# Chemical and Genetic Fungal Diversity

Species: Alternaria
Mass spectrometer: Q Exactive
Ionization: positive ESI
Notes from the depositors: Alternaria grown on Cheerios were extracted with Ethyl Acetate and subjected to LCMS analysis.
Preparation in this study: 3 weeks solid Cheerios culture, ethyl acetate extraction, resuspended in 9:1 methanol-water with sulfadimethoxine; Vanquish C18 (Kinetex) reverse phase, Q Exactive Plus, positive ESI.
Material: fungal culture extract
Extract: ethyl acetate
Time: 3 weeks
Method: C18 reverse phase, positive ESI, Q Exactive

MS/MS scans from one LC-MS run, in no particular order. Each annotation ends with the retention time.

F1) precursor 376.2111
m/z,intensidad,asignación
376.211,1000,C21H30NO5+ (precursor)
359.145,17,
358.201,34,C21H28NO4+
331.209,26,
330.206,190,C20H28NO3+
320.149,11,C17H22NO5+
314.211,11,C20H28NO2+
302.211,5,
275.124,5,
274.143,15,C16H20NO3+
262.180,9,C16H24NO2+
244.169,13,C16H22NO+
217.182,6,
202.159,12,C14H20N+
174.127,7,
162.091,19,C10H12NO+
161.120,39,C11H15N+•
160.112,8,C11H14N+
146.096,9,C10H12N+
135.104,10,
Identity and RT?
Ion formula probably C21H30NO5+. RT = 3.6 min.
Chance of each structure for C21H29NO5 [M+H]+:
- CCC1C2C(CCCN3C(C4CCC(=O)O4)CCC23)OC12C=C(C)C(=O)O2, p=20%
- something else, p=80%

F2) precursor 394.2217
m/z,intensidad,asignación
394.222,1000,C21H32NO6+ (precursor)
377.213,32,
376.211,219,C21H30NO5+
376.144,40,
375.139,53,
357.130,33,
348.216,50,C20H30NO4+
292.190,54,C17H26NO3+
264.196,41,C16H26NO2+
221.081,32,C12H13O4+
204.175,35,C14H22N+
203.070,86,C12H11O3+
181.086,31,C10H13O3+
163.074,44,C10H11O2+
140.143,29,C9H18N+
139.075,33,C8H11O2+
125.060,67,C7H9O2+
123.117,60,C9H15+
109.101,35,C8H13+
102.091,37,C5H12NO+
81.070,40,C6H9+
69.070,32,C5H9+
Which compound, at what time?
Likely formula C21H31NO6 ([M+H]+, ion C21H32NO6+). RT = 3.7 min

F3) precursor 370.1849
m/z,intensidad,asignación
335.149,716,C18H23O6+
317.138,1000,C18H21O5+
299.127,482,C18H19O4+
289.143,260,C17H21O4+
281.117,349,C18H17O3+
271.133,336,C17H19O3+
253.122,613,C17H17O2+
203.107,224,C13H15O2+
201.091,268,C13H13O2+
191.106,738,C12H15O2+
173.096,474,C12H13O+
161.095,246,
157.101,798,C12H13+
147.065,552,C6H11O4+
145.101,221,C11H13+
129.054,444,C6H9O3+
123.080,222,C8H11O+
111.044,302,C6H7O2+
101.060,238,C5H9O2+
99.044,275,C5H7O2+
97.101,645,C7H13+
85.028,222,C4H5O2+
What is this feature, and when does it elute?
Likely formula C18H24O7 ([M+NH4]+, ion C18H28NO7+). RT = 3.7 min

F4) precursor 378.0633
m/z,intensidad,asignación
378.063,157,C17H16NO7S+ (precursor)
361.200,39,
360.150,43,
360.053,53,C17H14NO6S+
359.146,144,
319.045,114,
318.042,1000,C15H12NO5S+
301.035,78,
300.032,684,C15H10NO4S+
299.074,47,
298.070,418,C16H12NO5+
296.091,84,C17H14NO4+
292.063,187,C14H14NO4S+
275.058,103,
274.053,751,C14H12NO3S+
272.089,44,
271.083,261,C15H13NO4+•
270.076,213,C15H12NO4+
246.058,82,C13H12NO2S+
145.101,57,C11H13+
109.101,62,
87.044,36,
What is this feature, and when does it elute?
Ion formula probably C17H16NO7S+. RT = 3.4 min

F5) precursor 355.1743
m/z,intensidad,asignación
319.153,344,C18H23O5+
313.104,180,
301.143,268,C18H21O4+
283.133,141,C18H19O3+
255.138,145,C17H19O2+
223.132,740,C13H19O3+
219.137,137,C14H19O2+
205.122,1000,C13H17O2+
195.138,198,C12H19O2+
187.112,197,C13H15O+
179.106,572,C11H15O2+
177.127,427,C12H17O+
175.112,176,C12H15O+
163.112,144,C11H15O+
161.096,297,C11H13O+
159.117,536,C12H15+
145.101,780,C11H13+
135.117,135,C10H15+
133.101,202,C10H13+
119.085,175,C9H11+
101.023,147,C4H5O3+
99.044,142,C5H7O2+
Annotation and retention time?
Likely formula C18H26O7 ([M+H]+, ion C18H27O7+). RT = 4.1 min

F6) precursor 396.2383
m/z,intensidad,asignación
265.179,397,C16H25O3+
247.169,1000,C16H23O2+
229.158,762,C16H21O+
221.153,318,C14H21O2+
201.163,168,C15H21+
197.081,726,C10H13O4+
179.070,222,C10H11O3+
173.132,182,C13H17+
159.117,484,C12H15+
149.132,170,C11H17+
147.117,161,C11H15+
145.101,277,C11H13+
133.101,233,C10H13+
132.065,236,C5H10NO3+
121.101,237,
119.085,244,C9H11+
109.101,301,C8H13+
107.085,259,C8H11+
95.085,278,C7H11+
93.070,189,C7H9+
81.070,228,C6H9+
69.070,274,C5H9+
Which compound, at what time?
Composition C21H34NO6+; not identified further. RT = 4.2 min

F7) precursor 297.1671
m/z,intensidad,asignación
297.166,1000,C14H26NaO5+ (precursor)
279.157,148,C14H24NaO4+
261.147,44,
260.136,42,
247.133,105,
242.125,35,
229.122,52,
191.106,41,C12H15O2+
180.102,105,
175.075,92,
173.096,42,C12H13O+
152.107,43,
138.063,44,
137.060,65,C8H9O2+
134.096,33,
122.068,62,
121.065,73,C8H9O+
110.068,32,
109.101,59,C8H13+
109.065,57,C7H9O+
95.085,36,C7H11+
81.070,43,C6H9+
Annotation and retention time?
Composition C14H26NaO5+; not identified further. This ion alone may not settle the call. RT = 4.0 min

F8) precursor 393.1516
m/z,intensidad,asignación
393.151,630,C18H26NaO8+ (precursor)
376.209,26,
376.146,35,
375.141,270,C18H24NaO7+
374.196,23,
358.133,76,
357.130,663,
274.113,103,
273.109,1000,C14H18NaO4+
205.086,31,
170.081,28,
150.026,50,
149.023,103,C8H5O3+
125.021,285,C4H6NaO3+
123.117,21,
102.091,23,
97.028,27,
What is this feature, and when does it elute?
Likely formula C18H26O8 ([M+Na]+, ion C18H26NaO8+). RT = 3.5 min

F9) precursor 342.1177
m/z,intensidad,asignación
306.096,180,C15H16NO6+
246.075,187,C13H12NO4+
228.065,1000,C13H10NO3+
210.055,517,C13H8NO2+
202.107,150,C9H16NO4+
187.060,166,C8H11O5+
186.055,118,C11H8NO2+
180.065,167,C9H10NO3+
162.055,194,C9H8NO2+
146.023,158,
145.049,131,C6H9O4+
143.094,171,
138.055,767,C7H8NO2+
132.044,108,C8H6NO+
127.039,453,C6H7O3+
123.117,202,C9H15+
120.044,851,C7H6NO+
109.028,344,C6H5O2+
97.028,174,C5H5O2+
85.028,417,C4H5O2+
81.033,165,C5H5O+
69.033,194,C4H5O+
Identity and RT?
Likely formula C15H19NO8 ([M+H]+, ion C15H20NO8+). Likely class: Benzene and substituted derivatives. RT = 3.3 min.
Chance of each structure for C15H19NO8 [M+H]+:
- CC(=O)OCC1OC(Nc2ccccc2C(=O)O)C(O)C(O)C1O (in silico), p=18%
- something else, p=82%

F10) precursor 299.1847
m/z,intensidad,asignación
267.112,687,
263.164,350,C16H23O3+
259.094,226,
259.058,297,
255.159,368,C14H23O4+
237.148,236,C14H21O3+
167.070,234,C9H11O3+
161.132,372,C12H17+
153.091,318,C9H13O2+
147.065,210,C6H11O4+
135.080,1000,C9H11O+
129.054,381,C6H9O3+
123.117,205,C9H15+
119.085,229,C9H11+
111.080,208,C7H11O+
111.044,238,C6H7O2+
109.101,290,C8H13+
107.085,643,C8H11+
83.085,408,C6H11+
83.049,223,C5H7O+
81.070,259,C6H9+
69.033,703,C4H5O+
Annotation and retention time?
Composition C16H27O5+; not identified further. RT = 3.4 min.
Chance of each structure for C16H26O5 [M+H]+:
- Artemether, COC1OC2OC3(C)CCC4C(C)CCC(C1C)C24OO3, p=6%
- CCC(C)C1OC2(C=CC1C)CC(O)CC(CC(=O)O)O2, p=4%
- something else, p=90%

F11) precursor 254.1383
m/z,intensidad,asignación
254.138,338,C13H20NO4+ (precursor)
238.115,70,
237.112,1000,C13H17O4+
235.169,24,
220.105,44,
219.101,639,C13H15O3+
212.128,24,
202.093,28,
201.091,391,C13H13O2+
194.117,24,
192.110,35,
191.106,477,C12H15O2+
177.091,47,C11H13O2+
174.099,44,
173.096,745,C12H13O+
159.080,159,C11H11O+
151.039,70,
149.096,91,C10H13O+
145.101,35,C11H13+
131.085,33,C10H11+
99.044,121,C5H7O2+
81.070,26,C6H9+
Identity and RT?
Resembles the [M+NH4]+ spectrum of Ambrosic acid (C=C(C(=O)O)C1CC2(C)C(=O)CCC23OC1CC3C, m/z 282.1700); the precursor differs by -C2H4. Ion C13H20NO4+, neutral C13H16O4. Treat the relationship as a lead only. RT = 3.3 min

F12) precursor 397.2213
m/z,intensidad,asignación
379.248,242,
379.210,646,C21H31O6+
361.199,1000,C21H29O5+
343.190,559,C21H27O4+
191.106,326,C12H15O2+
173.096,264,C12H13O+
147.117,241,C11H15+
145.101,368,C11H13+
143.107,534,C8H15O2+
133.101,294,C10H13+
127.073,246,
125.096,350,C8H13O+
123.044,258,C7H7O2+
121.101,301,
119.085,304,C9H11+
109.101,527,C8H13+
107.086,363,C8H11+
99.080,270,C6H11O+
95.085,314,C7H11+
85.065,261,C5H9O+
81.070,422,C6H9+
69.070,520,C5H9+
Which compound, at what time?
Composition C21H33O7+; not identified further. RT = 3.6 min

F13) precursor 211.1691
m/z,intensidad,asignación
193.158,398,C13H21O+
193.122,264,
175.148,468,C13H19+
170.081,228,
167.106,446,C10H15O2+
166.122,213,
165.074,300,
154.050,202,
151.112,354,C10H15O+
147.063,213,
137.060,363,
135.117,291,C10H15+
133.101,391,C10H13+
119.085,174,
107.085,1000,C8H11+
105.070,502,C8H9+
95.085,290,C7H11+
93.070,195,C7H9+
85.065,173,C5H9O+
81.070,216,C6H9+
71.049,417,C4H7O+
57.070,774,C4H9+
What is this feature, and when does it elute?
Formula only (level 4): ion C13H23O2+; adduct uncertain. RT = 3.7 min

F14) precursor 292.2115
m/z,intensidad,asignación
275.091,295,
274.079,204,
272.096,142,
258.099,290,
257.080,679,
239.163,359,C14H23O3+
229.088,153,
221.153,430,C14H21O2+
175.148,150,C13H19+
123.117,223,C9H15+
123.080,181,C8H11O+
120.081,134,
117.054,588,C5H9O3+
115.039,268,C5H7O3+
109.101,156,C8H13+
99.044,1000,C5H7O2+
95.085,181,C7H11+
87.044,213,C4H7O2+
84.081,202,
81.070,229,C6H9+
71.049,220,C4H7O+
69.070,184,C5H9+
Identity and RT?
Composition C14H30NO5+; not identified further. RT = 3.6 min

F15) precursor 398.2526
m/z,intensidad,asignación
398.253,1000,C21H36NO6+ (precursor)
380.243,333,C21H34NO5+
363.215,132,C21H31O5+
309.064,143,
249.185,151,C16H25O2+
231.174,424,C16H23O+
213.163,151,C16H21+
205.158,183,C14H21O+
197.081,297,C10H13O4+
189.127,202,C13H17O+
187.148,163,C14H19+
163.111,161,C11H15O+
161.132,121,C12H17+
159.117,345,C12H15+
157.101,114,C12H13+
147.117,160,C11H15+
145.101,459,C11H13+
133.101,120,C10H13+
132.065,231,C5H10NO3+
119.085,117,C9H11+
109.101,190,C8H13+
81.070,113,C6H9+
What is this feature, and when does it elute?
Composition C21H36NO6+; not identified further. RT = 3.5 min

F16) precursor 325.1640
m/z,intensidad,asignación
307.154,82,C17H23O5+
289.143,98,C17H21O4+
261.148,74,C16H21O3+
257.117,102,C16H17O3+
251.127,75,C14H19O4+
247.132,81,C15H19O3+
233.117,73,C14H17O3+
229.122,179,C15H17O2+
211.111,75,C15H15O+
201.127,86,C14H17O+
201.091,89,
193.086,444,C11H13O3+
191.106,64,C12H15O2+
179.070,129,C10H11O3+
173.096,94,C12H13O+
161.059,132,C10H9O2+
153.054,1000,C8H9O3+
139.039,251,C7H7O3+
123.080,61,C8H11O+
123.044,83,C7H7O2+
95.085,91,C7H11+
81.070,147,C6H9+
Annotation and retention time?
Likely formula C17H24O6 ([M+H]+, ion C17H25O6+). RT = 4.2 min

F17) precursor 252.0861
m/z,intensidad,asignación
252.088,161,C12H14NO5+ (precursor)
235.169,62,
235.097,121,
234.076,487,C12H12NO4+
233.153,79,
233.080,93,
229.074,91,
216.065,1000,C12H10NO3+
205.086,111,
194.045,58,C9H8NO4+
188.070,296,C11H10NO2+
160.075,134,C10H10NO+
150.055,122,C8H8NO2+
134.060,356,C8H8NO+
133.101,61,C10H13+
132.044,101,C8H6NO+
125.023,123,C6H5O3+
121.065,56,C8H9O+
121.028,103,C7H5O2+
101.023,182,C4H5O3+
85.028,118,C4H5O2+
81.070,57,C6H9+
What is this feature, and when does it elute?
Likely formula C12H13NO5 ([M+H]+, ion C12H14NO5+). RT = 3.6 min

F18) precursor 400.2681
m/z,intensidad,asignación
365.231,280,C21H33O5+
348.224,137,
347.221,1000,C21H31O4+
338.161,141,
329.210,675,C21H29O3+
311.200,385,C21H27O2+
293.189,165,
261.146,301,
243.137,220,
225.127,152,
205.158,501,C14H21O+
201.163,895,C15H21+
187.148,479,C14H19+
159.116,355,C12H15+
150.055,148,C8H8NO2+
145.101,502,C11H13+
133.101,243,C10H13+
127.112,249,C8H15O+
121.101,150,
119.085,212,C9H11+
109.101,231,C8H13+
95.085,134,C7H11+
Identity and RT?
Likely formula C21H34O6 ([M+NH4]+, ion C21H38NO6+). RT = 4.0 min

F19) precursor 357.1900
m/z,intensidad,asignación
321.169,746,C18H25O5+
303.158,1000,C18H23O4+
285.148,458,C18H21O3+
267.138,287,C18H19O2+
237.148,216,C14H21O3+
219.138,337,C14H19O2+
205.122,211,C13H17O2+
195.137,325,C12H19O2+
181.122,181,C11H17O2+
181.086,191,C10H13O3+
179.106,218,C11H15O2+
177.127,421,C12H17O+
175.111,212,C12H15O+
163.111,230,C11H15O+
161.096,197,C11H13O+
159.117,490,C12H15+
147.116,174,C11H15+
145.101,384,C11H13+
133.101,166,C10H13+
121.101,202,
99.044,274,C5H7O2+
85.028,339,C4H5O2+
What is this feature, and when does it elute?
Composition C18H29O7+; not identified further. RT = 3.8 min

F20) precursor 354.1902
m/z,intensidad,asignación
335.148,162,
319.153,226,C18H23O5+
317.138,252,
301.142,158,C18H21O4+
210.112,1000,C11H16NO3+
208.096,146,C11H14NO3+
205.086,250,C12H13O3+
193.122,157,C12H17O2+
191.107,458,C12H15O2+
191.070,157,C11H11O3+
187.074,164,C12H11O2+
179.106,242,C11H15O2+
161.096,374,C11H13O+
159.080,170,C11H11O+
145.101,131,C11H13+
133.101,208,C10H13+
131.086,145,C10H11+
123.080,229,C8H11O+
119.085,157,C9H11+
99.044,212,C5H7O2+
97.101,138,C7H13+
95.085,226,C7H11+
Identity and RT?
Composition C18H28NO6+; not identified further. RT = 3.8 min

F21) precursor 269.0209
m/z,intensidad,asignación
269.021,1000,C12H10ClO5+ (precursor)
251.010,41,C12H8ClO4+
228.014,25,
227.010,400,C10H8ClO4+
224.128,21,
223.053,98,
216.041,37,
215.034,37,C12H7O4+
205.049,32,C11H9O4+
201.031,56,
195.021,90,C10H8ClO2+
172.006,54,
163.039,26,
152.042,34,
151.039,738,C8H7O3+
144.968,46,C5H2ClO3+
126.049,25,
125.059,31,
123.117,21,
123.044,55,C7H7O2+
102.958,38,C3ClO2+
68.997,50,C3HO2+
Annotation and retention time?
Likely formula C12H9ClO5 ([M+H]+, ion C12H10ClO5+). RT = 3.2 min

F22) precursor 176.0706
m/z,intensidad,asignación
176.070,1000,C10H10NO2+ (precursor)
160.052,95,
159.117,48,
159.080,59,
159.063,66,
158.060,987,C10H8NO+
149.096,52,
149.060,43,C9H9O2+
147.117,71,
147.080,72,
145.028,36,
135.080,65,
133.101,98,
131.085,262,
130.065,174,C9H8N+
121.101,97,
121.065,37,
119.085,115,
107.085,76,
105.070,83,C8H9+
93.070,59,C7H9+
91.054,67,C7H7+
What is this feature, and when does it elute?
Likely formula C10H9NO2 ([M+H]+, ion C10H10NO2+). RT = 4.1 min
